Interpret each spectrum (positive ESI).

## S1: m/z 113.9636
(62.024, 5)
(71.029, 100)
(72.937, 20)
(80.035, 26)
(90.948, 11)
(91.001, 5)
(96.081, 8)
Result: Unassigned. Retention time: 220 s.

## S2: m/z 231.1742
(91.054, 3) C7H7+
(95.086, 4) C7H11+
(105.070, 9) C8H9+
(117.070, 3) C9H9+
(119.086, 8) C9H11+
(129.070, 7) C10H9+
(131.086, 7) C10H11+
(133.101, 9) C10H13+ loss of C6H10O
(143.086, 3) C11H11+ loss of C5H12O
(145.101, 6) C11H13+ loss of C5H10O
(147.080, 27) C10H11O+ loss of C6H12
(147.117, 14) C11H15+ loss of C5H8O
(148.086, 3)
(157.101, 9) C12H13+ loss of C4H10O
(159.117, 3) C12H15+ loss of C4H8O
(171.117, 10) C13H15+ loss of C3H8O
(185.132, 3) C14H17+ loss of C2H6O
(187.148, 6) C14H19+ loss of C2H4O
(189.113, 3)
(190.098, 3)
(213.164, 27) C16H21+ loss of H2O
(231.174, 100) C16H23O+ (precursor)
Result: The ion is C16H23O+. Retention time: 221 s.

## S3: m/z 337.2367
(80.948, 13)
(81.070, 42) C6H9+
(91.054, 13) C7H7+
(93.070, 15) C7H9+
(95.085, 34) C7H11+
(105.070, 32) C8H9+
(119.086, 27) C9H11+
(121.101, 39) C9H13+
(133.101, 48) C10H13+
(135.117, 33) C10H15+
(145.101, 36) C11H13+
(147.117, 100) C11H15+
(149.133, 25) C11H17+
(157.101, 22) C12H13+
(159.117, 26) C12H15+
(161.133, 75) C12H17+
(171.117, 26) C13H15+
(185.133, 13) C14H17+
(217.195, 14) C16H25+
(227.179, 63) C17H23+
(245.190, 84) C17H25O+ loss of C3H8O3
(337.238, 65) C20H33O4+ (precursor)
Result: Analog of MG 18:3; mass difference -16.0313, -CH4. 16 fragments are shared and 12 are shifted. Likely C20H32O4, observed as [M+H]+. The formula is firmer than the structure. Retention time: 229 s.

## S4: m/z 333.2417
(57.034, 15)
(67.055, 19) C5H7+
(69.070, 14) C5H9+
(79.054, 18) C6H7+
(81.070, 23) C6H9+
(91.054, 19) C7H7+
(93.070, 25) C7H9+
(95.086, 20) C7H11+
(105.070, 86) C8H9+
(107.086, 16) C8H11+
(119.085, 20) C9H11+
(121.101, 17) C9H13+
(131.086, 12) C10H11+
(133.101, 23) C10H13+
(147.117, 22) C11H15+
(157.101, 13) C12H13+
(159.117, 16) C12H15+
(171.117, 24) C13H15+
(173.133, 18) C13H17+
(175.148, 33) C13H19+
(241.195, 32)
(333.242, 100) C21H33O3+ (precursor)
Result: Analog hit: Androsterone | CC12CCC3C(CCC4CC(O)CCC43C)C1CCC2=O | [M+H]+ | delta +42.0106 | +C2H2O. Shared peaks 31, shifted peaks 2. Likely C21H32O3, observed as [M+H]+. Treat the relationship as a lead only. Retention time: 241 s.

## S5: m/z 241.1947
(69.070, 4) C5H9+
(73.029, 4)
(75.029, 2)
(80.948, 3)
(81.070, 6) C6H9+
(83.085, 5) C6H11+
(89.060, 4)
(93.070, 4) C7H9+
(109.102, 3) C8H13+
(117.070, 12) C9H9+
(121.102, 4) C9H13+
(128.885, 3)
(131.086, 12) C10H11+
(145.101, 7) C11H13+ loss of C7H12
(157.101, 6) C12H13+ loss of C6H12
(159.117, 18) C12H15+ loss of C6H10
(171.117, 29) C13H15+ loss of C5H10
(173.133, 6) C13H17+ loss of C5H8
(185.133, 13) C14H17+ loss of C4H8
(199.148, 7) C15H19+ loss of C3H6
(241.195, 100) C18H25+ (precursor)
Result: The ion is C18H25+. Retention time: 242 s.

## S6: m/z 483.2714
(67.055, 4) C5H7+
(69.070, 10) C5H9+
(81.070, 8) C6H9+
(83.086, 8) C6H11+
(95.086, 8) C7H11+
(97.101, 6) C7H13+
(98.984, 7) H4O4P+
(121.101, 5) C9H13+
(135.117, 5) C10H15+
(155.010, 10) C3H8O5P+
(311.257, 100) C19H35O3+
(312.260, 10)
(447.251, 5) C22H40O7P+ loss of 2 H2O
Result: Ion C22H44O9P+, likely [M+H]+ of C22H43O9P; structure open. Retention time: 247 s.

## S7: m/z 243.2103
(57.070, 15) C4H9+
(71.086, 14) C5H11+
(92.074, 11)
(145.101, 12) C11H13+ loss of C7H14
(173.132, 10) C13H17+ loss of C5H10
(243.210, 100) C18H27+ (precursor)
Result: The ion is C18H27+. Retention time: 255 s.

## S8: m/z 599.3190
(55.055, 4) C4H7+
(67.055, 5) C5H7+
(69.070, 11) C5H9+
(81.070, 9) C6H9+
(83.086, 10) C6H11+
(95.085, 8) C7H11+
(97.101, 6) C7H13+
(98.984, 11) H4O4P+
(109.101, 6) C8H13+
(121.101, 6) C9H13+
(135.117, 6) C10H15+
(155.010, 30) C3H8O5P+
(265.252, 5) C18H33O+
(339.290, 100) C21H39O3+
(340.293, 11)
Result: Ion C27H52O12P+, likely [M+H]+ of C27H51O12P; structure open. Class: Glycerophospholipids. Retention time: 259 s.

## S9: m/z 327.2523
(71.086, 10)
(81.070, 6) C6H9+
(89.060, 7)
(93.070, 6) C7H9+
(95.085, 7) C7H11+
(99.080, 9) C6H11O+
(107.086, 7) C8H11+
(165.127, 6) C11H17O+
(193.158, 4) C13H21O+
(291.231, 22) C19H31O2+ loss of 2 H2O
(309.242, 100) C19H33O3+ loss of H2O
(310.245, 10)
Result: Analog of FA 18:2;O; mass difference +30.0106, +CH2O. (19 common, 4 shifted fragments) Likely C19H34O4, observed as [M+H]+. The scaffold is a hypothesis. Retention time: 260 s.

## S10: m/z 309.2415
(55.055, 6) C4H7+
(57.070, 5) C4H9+
(67.054, 6) C5H7+
(69.070, 8) C5H9+
(71.086, 11) C5H11+
(81.070, 11) C6H9+
(83.086, 5) C6H11+
(93.070, 11) C7H9+
(95.085, 12) C7H11+
(97.101, 6) C7H13+
(99.080, 8) C6H11O+
(107.085, 9) C8H11+
(119.086, 5) C9H11+
(121.101, 6) C9H13+
(149.133, 6) C11H17+
(165.128, 11) C11H17O+
(175.148, 5) C13H19+
(193.158, 7) C13H21O+
(235.169, 7)
(291.231, 27) C19H31O2+ loss of H2O
(292.235, 5)
(309.242, 100) C19H33O3+ (precursor)
Result: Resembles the [M+H-H2O]+ spectrum of FA 18:1;O2 (m/z 297.2424); the precursor differs by +C. 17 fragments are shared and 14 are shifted. Ion formula C19H33O3+. The link is tentative. Possibly an in-source product of S9. Retention time: 261 s.

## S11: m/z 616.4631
(57.070, 21) C4H9+
(71.086, 25) C5H11+
(73.065, 7) C4H9O+
(85.101, 24) C6H13+
(87.044, 8) C4H7O2+
(89.060, 100) C4H9O2+
(117.091, 7) C6H13O2+
(133.086, 47) C6H13O3+
(177.112, 14) C8H17O4+
(229.217, 7) C14H29O2+
(313.273, 12)
Result: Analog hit: Polidocanol | CCCCCCCCCCCCOCCOCCOCCOCCOCCOCCOCCOCCOCCO | [M+NH4]+ | delta +15.9949 | +O. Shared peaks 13, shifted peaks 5. That gives C30H62O11 ([M+NH4]+). Most simply an extra oxygen (hydroxylated or oxidized form), position undetermined. The scaffold is a hypothesis. Retention time: 261 s.

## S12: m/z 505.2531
(69.070, 9) C5H9+
(83.086, 9) C6H11+
(97.101, 7) C7H13+
(176.992, 46) C3H7NaO5P+
(195.003, 100) C3H9NaO6P+
(311.257, 38)
(413.204, 14)
(487.245, 7) C22H41NaO8P+ loss of H2O
(505.254, 74) C22H43NaO9P+ (precursor)
Result: Lipid LPG 16:1 (C22H43O9P, [M+Na]+); chains and positions are not fixed. Retention time: 262 s.

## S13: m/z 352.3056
(57.070, 18) C4H9+
(71.086, 22) C5H11+
(85.101, 21) C6H13+
(89.060, 100)
(107.070, 7) C4H11O3+
(133.086, 38)
(138.049, 5)
(151.097, 6) C6H15O4+
(177.112, 9)
(195.123, 41) C8H19O5+
(275.236, 6)
(303.231, 17)
(335.281, 27) C18H39O5+ loss of NH3
Result: Ion C18H42NO5+, likely [M+NH4]+ of C18H38O5; structure open. Class: Organooxygen compounds. Retention time: 263 s.
Ranked candidates for C18H38O5 [M+NH4]+: 2-[2-[2-(2-decoxyethoxy)ethoxy]ethoxy]ethanol, CCCCCCCCCCOCCOCCOCCOCCO, p=0.37; 2-[2-[2-[2-(8-methylnonoxy)ethoxy]ethoxy]ethoxy]ethanol, CC(C)CCCCCCCOCCOCCOCCOCCO, p=0.05; other, p=0.58

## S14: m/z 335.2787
(57.070, 24) C4H9+
(67.055, 5) C5H7+
(71.086, 19) C5H11+
(81.070, 7) C6H9+
(85.101, 24) C6H13+
(89.060, 100)
(91.055, 5) C7H7+
(95.086, 6) C7H11+
(107.071, 5) C4H11O3+
(109.101, 8) C8H13+
(117.070, 6) C9H9+
(119.086, 6) C9H11+
(121.101, 5) C9H13+
(133.086, 33)
(135.118, 6) C10H15+
(147.117, 6) C11H15+
(163.112, 5) C11H15O+
(177.113, 6)
(195.123, 17) C8H19O5+
(275.237, 16)
(303.231, 58)
(304.235, 9)
Result: Ion C18H39O5+, likely [M+H]+ of C18H38O5; structure open. Retention time: 264 s.
Ranked candidates for C18H38O5 [M+H]+: 2-[2-[2-(2-decoxyethoxy)ethoxy]ethoxy]ethanol, CCCCCCCCCCOCCOCCOCCOCCO, p=0.18; other, p=0.82

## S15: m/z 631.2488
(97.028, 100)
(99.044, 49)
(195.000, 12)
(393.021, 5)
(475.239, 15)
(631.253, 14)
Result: No confident match or formula. Retention time: 264 s.

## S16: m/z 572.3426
(67.055, 38) C5H7+
(81.070, 46) C6H9+
(91.054, 32) C7H7+
(93.070, 32) C7H9+
(95.085, 42) C7H11+
(105.070, 43) C8H9+
(107.085, 25) C8H11+
(119.086, 50) C9H11+
(121.101, 44) C9H13+
(131.085, 39) C10H11+
(133.101, 47) C10H13+
(145.101, 26) C11H13+
(147.117, 27) C11H15+
(157.101, 27) C12H13+
(171.117, 41) C13H15+
(175.148, 27) C13H19+
(185.132, 34) C14H17+
(189.164, 32) C14H21+
(203.179, 58) C15H23+
(269.226, 82) C20H29+
(287.236, 100) C20H31O+
(379.284, 25) C23H39O4+
Result: Ion C29H50NO10+, likely [M+NH4]+ of C29H46O10; structure open. Retention time: 266 s.

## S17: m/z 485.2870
(57.070, 14)
(71.086, 12)
(81.070, 5)
(83.086, 4)
(85.101, 7)
(95.086, 8)
(98.984, 7)
(109.101, 5) C8H13+
(155.010, 14) C3H8O5P+
(313.273, 100) C19H37O3+
(314.277, 10)
(449.266, 4) C22H42O7P+ loss of 2 H2O
Result: [M+H]+ of C22H45O9P. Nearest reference: LPG 16:0; the fit is partial. Retention time: 268 s.

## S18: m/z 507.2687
(57.070, 11) C4H9+
(71.086, 11) C5H11+
(176.992, 45) C3H7NaO5P+
(195.003, 100) C3H9NaO6P+
(269.040, 4)
(313.273, 55) C19H37O3+
(415.223, 12)
(507.269, 80) C22H45NaO9P+ (precursor)
Result: Lipid LPG 16:0 (C22H45O9P, [M+Na]+); chains and positions are not fixed. Retention time: 269 s.

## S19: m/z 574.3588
(67.055, 30) C5H7+
(71.086, 12) C5H11+
(81.070, 47) C6H9+
(93.070, 23) C7H9+
(95.085, 48) C7H11+
(105.070, 11) C8H9+
(107.085, 11) C8H11+
(109.101, 30) C8H13+
(121.101, 25) C9H13+
(123.117, 11) C9H15+
(135.117, 28) C10H15+
(145.101, 12) C11H13+
(149.133, 14) C11H17+
(173.133, 13) C13H17+
(177.164, 13) C13H21+
(187.148, 13) C14H19+
(271.241, 37) C20H31+
(289.252, 100) C20H33O+
(290.255, 12)
(313.274, 25) C19H37O3+
(381.300, 30) C23H41O4+
(515.320, 12) C27H47O9+ loss of C2H5NO
Result: Ion C29H52NO10+, likely [M+NH4]+ of C29H48O10; structure open. Retention time: 277 s.

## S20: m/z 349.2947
(57.070, 21) C4H9+
(71.086, 20) C5H11+
(85.101, 15) C6H13+
(89.060, 100)
(107.070, 9) C4H11O3+
(133.086, 41)
(151.097, 10) C6H15O4+
(195.123, 27) C8H19O5+
Result: The ion is C19H41O5+. Retention time: 281 s.

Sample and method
Source given for the study: environmental samples
Instrument: Q Exactive
Study design: Untargeted LC-MS/MS metabolomics of environmental samples from the Earth Microbiome Project 500 (EMP500) sample set. The runs are samples spread over plates, plus blanks, washes and standard mixes.
Preparation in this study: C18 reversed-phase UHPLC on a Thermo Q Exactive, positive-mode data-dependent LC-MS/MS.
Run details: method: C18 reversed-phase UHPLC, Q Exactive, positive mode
Title: EMP 500 Metabolomics
MassIVE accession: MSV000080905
